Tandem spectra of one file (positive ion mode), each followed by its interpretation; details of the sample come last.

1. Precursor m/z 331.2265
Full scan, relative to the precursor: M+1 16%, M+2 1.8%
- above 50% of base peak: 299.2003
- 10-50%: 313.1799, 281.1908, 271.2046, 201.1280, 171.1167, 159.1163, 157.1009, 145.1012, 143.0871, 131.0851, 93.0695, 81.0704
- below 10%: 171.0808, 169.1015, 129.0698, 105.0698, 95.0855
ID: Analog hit: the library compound | CCCCC=CC=CC1=C(C=CCCCCC(=O)O)CCC1=O | [M+H]+ | delta +14.0157 | +CH2. So [M+H]+ of C21H30O3. The scaffold is a hypothesis. It comes off at 10.8 min. CE 32.

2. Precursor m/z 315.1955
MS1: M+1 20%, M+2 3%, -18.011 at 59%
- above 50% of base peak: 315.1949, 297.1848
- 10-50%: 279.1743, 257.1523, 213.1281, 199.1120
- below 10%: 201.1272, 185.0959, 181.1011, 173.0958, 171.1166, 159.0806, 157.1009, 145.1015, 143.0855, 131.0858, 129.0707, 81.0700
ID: Level 3: related to the [M+H-H2O]+ ion of 5,9-dimethyltetracyclo[11.2.1.0,.0,]hexadecane-5,14-dicarboxylic acid, CC1(C(=O)O)CCCC2(C)C3CCC4CC3(CCC12)CC4C(=O)O, with -H2 (-2.0157 Da). Ion formula C20H27O3+. Treat the relationship as a lead only. It comes off at 10.9 min. CE 32.

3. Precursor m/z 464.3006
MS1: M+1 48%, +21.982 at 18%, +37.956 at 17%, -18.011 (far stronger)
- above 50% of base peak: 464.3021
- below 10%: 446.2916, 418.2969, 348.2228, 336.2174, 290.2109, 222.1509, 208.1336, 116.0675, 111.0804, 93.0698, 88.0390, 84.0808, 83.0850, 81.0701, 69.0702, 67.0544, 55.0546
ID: Ion formula C26H42NO6+; adduct and structure open. It comes off at 10.9 min. CE 32.

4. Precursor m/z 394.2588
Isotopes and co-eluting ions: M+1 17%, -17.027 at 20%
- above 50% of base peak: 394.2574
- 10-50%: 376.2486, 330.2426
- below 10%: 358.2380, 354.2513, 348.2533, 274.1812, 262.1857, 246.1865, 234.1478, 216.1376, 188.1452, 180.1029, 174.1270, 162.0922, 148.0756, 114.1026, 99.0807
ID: Ion C22H36NO5+, likely [M+H]+ of C22H35NO5; structure open. It comes off at 10.9 min. CE 32.

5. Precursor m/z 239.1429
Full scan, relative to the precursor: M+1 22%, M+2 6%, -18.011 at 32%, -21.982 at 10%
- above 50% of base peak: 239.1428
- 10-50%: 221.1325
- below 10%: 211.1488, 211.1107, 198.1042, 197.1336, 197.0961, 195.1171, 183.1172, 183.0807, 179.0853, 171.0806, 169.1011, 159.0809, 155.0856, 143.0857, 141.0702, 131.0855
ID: Ion formula C17H19O+; adduct and structure open. It comes off at 10.8 min. CE 32.

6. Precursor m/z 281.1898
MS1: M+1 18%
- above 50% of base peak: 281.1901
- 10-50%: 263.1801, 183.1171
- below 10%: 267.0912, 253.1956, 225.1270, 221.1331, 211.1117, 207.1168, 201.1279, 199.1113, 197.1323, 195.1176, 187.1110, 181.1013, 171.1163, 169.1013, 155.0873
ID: Ion formula C20H25O+; adduct and structure open. It comes off at 10.8 min. CE 32.

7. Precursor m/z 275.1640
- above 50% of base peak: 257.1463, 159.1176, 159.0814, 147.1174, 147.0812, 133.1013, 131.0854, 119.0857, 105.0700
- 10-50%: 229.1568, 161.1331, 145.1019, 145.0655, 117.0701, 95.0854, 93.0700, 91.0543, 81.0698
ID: Ion formula C17H23O3+; adduct and structure open. It comes off at 10.8 min. CE 32.

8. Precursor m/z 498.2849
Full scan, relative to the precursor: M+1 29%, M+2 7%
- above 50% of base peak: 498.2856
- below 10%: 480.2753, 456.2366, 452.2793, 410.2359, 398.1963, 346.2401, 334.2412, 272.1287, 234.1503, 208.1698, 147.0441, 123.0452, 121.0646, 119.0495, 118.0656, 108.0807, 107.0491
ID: Ion formula C29H40NO6+; adduct and structure open. It comes off at 10.8 min. CE 32.

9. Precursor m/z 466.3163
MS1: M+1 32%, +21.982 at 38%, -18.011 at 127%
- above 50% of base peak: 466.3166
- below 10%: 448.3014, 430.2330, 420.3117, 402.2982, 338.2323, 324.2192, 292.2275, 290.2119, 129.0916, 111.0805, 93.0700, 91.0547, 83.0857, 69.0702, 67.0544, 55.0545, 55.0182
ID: Ion formula C26H44NO6+; adduct and structure open. It comes off at 10.8 min. CE 32.

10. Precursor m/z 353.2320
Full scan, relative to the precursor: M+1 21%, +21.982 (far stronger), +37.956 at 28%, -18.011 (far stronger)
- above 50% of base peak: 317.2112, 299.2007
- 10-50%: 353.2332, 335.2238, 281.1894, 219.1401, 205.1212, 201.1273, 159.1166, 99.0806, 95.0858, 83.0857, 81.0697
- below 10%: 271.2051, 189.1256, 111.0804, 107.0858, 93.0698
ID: Ion formula C20H33O5+; adduct and structure open. It comes off at 10.8 min. CE 32.

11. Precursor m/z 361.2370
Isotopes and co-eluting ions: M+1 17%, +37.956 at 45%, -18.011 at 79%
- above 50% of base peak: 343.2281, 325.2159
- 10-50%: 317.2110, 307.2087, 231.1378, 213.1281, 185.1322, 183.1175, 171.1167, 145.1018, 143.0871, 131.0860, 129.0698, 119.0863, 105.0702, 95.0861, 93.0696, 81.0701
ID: Ion formula C22H33O4+; adduct and structure open. It comes off at 10.8 min. CE 32.

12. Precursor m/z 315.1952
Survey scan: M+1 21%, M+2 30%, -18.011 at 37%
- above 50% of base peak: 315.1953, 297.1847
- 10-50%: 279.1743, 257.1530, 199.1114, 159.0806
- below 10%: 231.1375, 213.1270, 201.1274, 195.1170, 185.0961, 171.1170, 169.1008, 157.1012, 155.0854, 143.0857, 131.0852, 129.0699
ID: Ion formula C20H27O3+; adduct and structure open. It comes off at 10.9 min. CE 32.

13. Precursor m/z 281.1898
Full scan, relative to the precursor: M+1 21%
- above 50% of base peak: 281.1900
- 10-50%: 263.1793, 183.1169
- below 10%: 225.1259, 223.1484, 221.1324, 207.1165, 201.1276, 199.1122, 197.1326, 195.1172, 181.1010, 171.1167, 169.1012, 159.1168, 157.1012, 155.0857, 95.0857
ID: Ion formula C20H25O+; adduct and structure open. It comes off at 10.8 min. CE 32.

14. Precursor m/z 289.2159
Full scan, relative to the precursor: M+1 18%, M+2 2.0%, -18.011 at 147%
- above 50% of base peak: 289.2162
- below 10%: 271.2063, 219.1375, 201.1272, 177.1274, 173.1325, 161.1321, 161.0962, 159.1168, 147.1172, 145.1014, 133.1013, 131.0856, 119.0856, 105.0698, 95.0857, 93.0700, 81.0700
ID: Ion formula C19H29O2+; adduct and structure open. It comes off at 10.8 min. CE 32.

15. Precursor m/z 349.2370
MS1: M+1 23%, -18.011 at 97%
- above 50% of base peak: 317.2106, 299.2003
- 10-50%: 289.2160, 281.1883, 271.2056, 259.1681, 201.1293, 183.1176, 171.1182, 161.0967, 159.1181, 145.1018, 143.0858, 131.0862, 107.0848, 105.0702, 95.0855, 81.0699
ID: Ion formula C21H33O4+; adduct and structure open. It comes off at 10.8 min. CE 32.

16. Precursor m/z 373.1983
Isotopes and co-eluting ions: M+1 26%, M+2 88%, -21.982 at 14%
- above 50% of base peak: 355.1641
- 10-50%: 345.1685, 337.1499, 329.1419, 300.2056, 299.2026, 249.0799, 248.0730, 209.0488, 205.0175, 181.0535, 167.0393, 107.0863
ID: No annotation. It comes off at 10.8 min. CE 32.

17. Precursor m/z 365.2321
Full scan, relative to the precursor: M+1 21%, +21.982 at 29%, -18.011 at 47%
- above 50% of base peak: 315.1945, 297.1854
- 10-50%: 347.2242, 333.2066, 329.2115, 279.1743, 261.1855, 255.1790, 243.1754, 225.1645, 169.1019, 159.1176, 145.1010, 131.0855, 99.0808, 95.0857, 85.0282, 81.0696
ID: Ion formula C21H33O5+; adduct and structure open. It comes off at 10.9 min. CE 32.

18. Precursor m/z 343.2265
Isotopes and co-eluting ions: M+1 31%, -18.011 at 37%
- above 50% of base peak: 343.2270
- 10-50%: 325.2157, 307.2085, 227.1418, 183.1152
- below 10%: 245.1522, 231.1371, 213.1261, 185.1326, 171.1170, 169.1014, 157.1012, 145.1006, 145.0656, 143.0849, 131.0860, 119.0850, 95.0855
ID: Ion formula C22H31O3+; adduct and structure open. It comes off at 10.8 min. CE 32.
Structure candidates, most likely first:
Iloprost, CC#CCC(C)C(O)C=CC1C(O)CC2CC(=CCCCC(=O)O)CC21 as [M+H-H2O]+ (27%)
C#CC1CC(=O)C(CCCCCCC(=O)O)C1C=CC(=O)CCCCC as [M+H-H2O]+ (7%)
CCC=CCC(O)C=CC1C(O)CC(=O)C1CC=CCCCCCC(=O)O as [M+H-2H2O]+ (in silico) (3%)
something else (63%)

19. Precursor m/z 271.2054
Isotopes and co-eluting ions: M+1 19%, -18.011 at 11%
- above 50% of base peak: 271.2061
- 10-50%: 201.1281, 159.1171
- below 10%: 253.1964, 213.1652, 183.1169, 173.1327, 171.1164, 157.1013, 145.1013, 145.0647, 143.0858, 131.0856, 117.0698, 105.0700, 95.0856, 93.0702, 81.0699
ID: Ion formula C19H27O+; adduct and structure open. It comes off at 10.8 min. CE 32.

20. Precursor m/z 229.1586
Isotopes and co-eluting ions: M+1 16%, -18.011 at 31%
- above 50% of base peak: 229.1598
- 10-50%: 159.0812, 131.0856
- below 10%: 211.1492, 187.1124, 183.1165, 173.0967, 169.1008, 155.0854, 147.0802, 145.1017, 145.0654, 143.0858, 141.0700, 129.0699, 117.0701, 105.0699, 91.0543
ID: Ion formula C16H21O+; adduct and structure open. It comes off at 10.8 min. CE 32.

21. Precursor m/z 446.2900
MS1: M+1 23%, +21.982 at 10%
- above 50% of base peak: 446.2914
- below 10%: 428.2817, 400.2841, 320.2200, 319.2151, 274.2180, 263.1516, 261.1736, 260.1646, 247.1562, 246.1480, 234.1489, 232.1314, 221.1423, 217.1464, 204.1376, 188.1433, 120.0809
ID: Ion formula C26H40NO5+; adduct and structure open. It comes off at 10.8 min. CE 32.

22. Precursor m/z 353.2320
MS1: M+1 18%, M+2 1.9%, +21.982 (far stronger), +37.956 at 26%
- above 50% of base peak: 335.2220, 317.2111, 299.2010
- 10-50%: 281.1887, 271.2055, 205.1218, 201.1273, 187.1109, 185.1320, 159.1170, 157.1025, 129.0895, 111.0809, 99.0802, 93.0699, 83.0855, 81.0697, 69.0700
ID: Ion formula C20H33O5+; adduct and structure open. It comes off at 10.8 min. CE 32.

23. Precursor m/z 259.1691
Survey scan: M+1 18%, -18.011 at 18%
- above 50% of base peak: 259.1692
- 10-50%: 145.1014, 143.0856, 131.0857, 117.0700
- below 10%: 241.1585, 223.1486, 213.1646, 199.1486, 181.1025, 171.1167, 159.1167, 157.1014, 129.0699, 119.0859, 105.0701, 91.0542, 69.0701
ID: Ion formula C17H23O2+; adduct and structure open. It comes off at 10.8 min. CE 32.

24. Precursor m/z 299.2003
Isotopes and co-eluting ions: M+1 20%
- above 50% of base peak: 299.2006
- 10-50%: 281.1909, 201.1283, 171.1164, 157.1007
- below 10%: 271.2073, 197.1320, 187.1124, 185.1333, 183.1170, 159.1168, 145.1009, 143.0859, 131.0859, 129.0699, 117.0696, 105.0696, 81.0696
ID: Ion formula C20H27O2+; adduct and structure open. It comes off at 10.8 min. CE 32.

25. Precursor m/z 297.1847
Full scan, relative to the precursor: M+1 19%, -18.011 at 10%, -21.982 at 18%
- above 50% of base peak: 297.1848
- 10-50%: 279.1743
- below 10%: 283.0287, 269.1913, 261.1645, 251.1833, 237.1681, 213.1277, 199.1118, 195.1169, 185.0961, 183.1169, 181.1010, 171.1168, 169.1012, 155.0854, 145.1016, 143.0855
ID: Ion formula C20H25O2+; adduct and structure open. It comes off at 10.9 min. CE 32.

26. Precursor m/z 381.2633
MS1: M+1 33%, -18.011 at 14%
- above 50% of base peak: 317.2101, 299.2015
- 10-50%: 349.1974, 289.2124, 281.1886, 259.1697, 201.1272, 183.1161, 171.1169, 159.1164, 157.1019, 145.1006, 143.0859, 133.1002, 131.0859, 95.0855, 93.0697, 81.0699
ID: Ion formula C22H37O5+; adduct and structure open. It comes off at 10.8 min. CE 32.

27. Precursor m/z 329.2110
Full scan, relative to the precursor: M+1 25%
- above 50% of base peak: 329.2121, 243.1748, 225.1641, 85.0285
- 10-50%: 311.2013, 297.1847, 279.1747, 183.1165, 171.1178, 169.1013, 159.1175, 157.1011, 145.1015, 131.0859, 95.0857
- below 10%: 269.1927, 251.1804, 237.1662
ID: Ion formula C21H29O3+; adduct and structure open. It comes off at 10.9 min. CE 32.

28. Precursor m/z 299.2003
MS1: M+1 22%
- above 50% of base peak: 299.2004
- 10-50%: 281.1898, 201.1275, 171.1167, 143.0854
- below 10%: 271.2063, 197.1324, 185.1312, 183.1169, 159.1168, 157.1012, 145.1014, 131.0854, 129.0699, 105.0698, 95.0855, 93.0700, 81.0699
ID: Ion formula C20H27O2+; adduct and structure open. It comes off at 10.8 min. CE 32.

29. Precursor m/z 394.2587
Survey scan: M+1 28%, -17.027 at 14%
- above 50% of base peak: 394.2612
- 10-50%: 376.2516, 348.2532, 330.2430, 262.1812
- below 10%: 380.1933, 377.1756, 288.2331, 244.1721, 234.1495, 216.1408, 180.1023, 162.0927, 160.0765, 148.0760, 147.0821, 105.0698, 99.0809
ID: Ion C22H36NO5+, likely [M+H]+ of C22H35NO5; structure open. It comes off at 10.8 min. CE 32.

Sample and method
Species: Homo sapiens
Mass spectrometer: Thermo Q Exactive HF-X Orbitrap
This injection: birth outcome: Not-live birth; clinical group: low semen quality; material: seminal plasma; chromatography: Reversed phase; Acquity UPLC HSS T3 C18 (100 x 2.1mm, 1.8um); seminal quality: LSQ
Study: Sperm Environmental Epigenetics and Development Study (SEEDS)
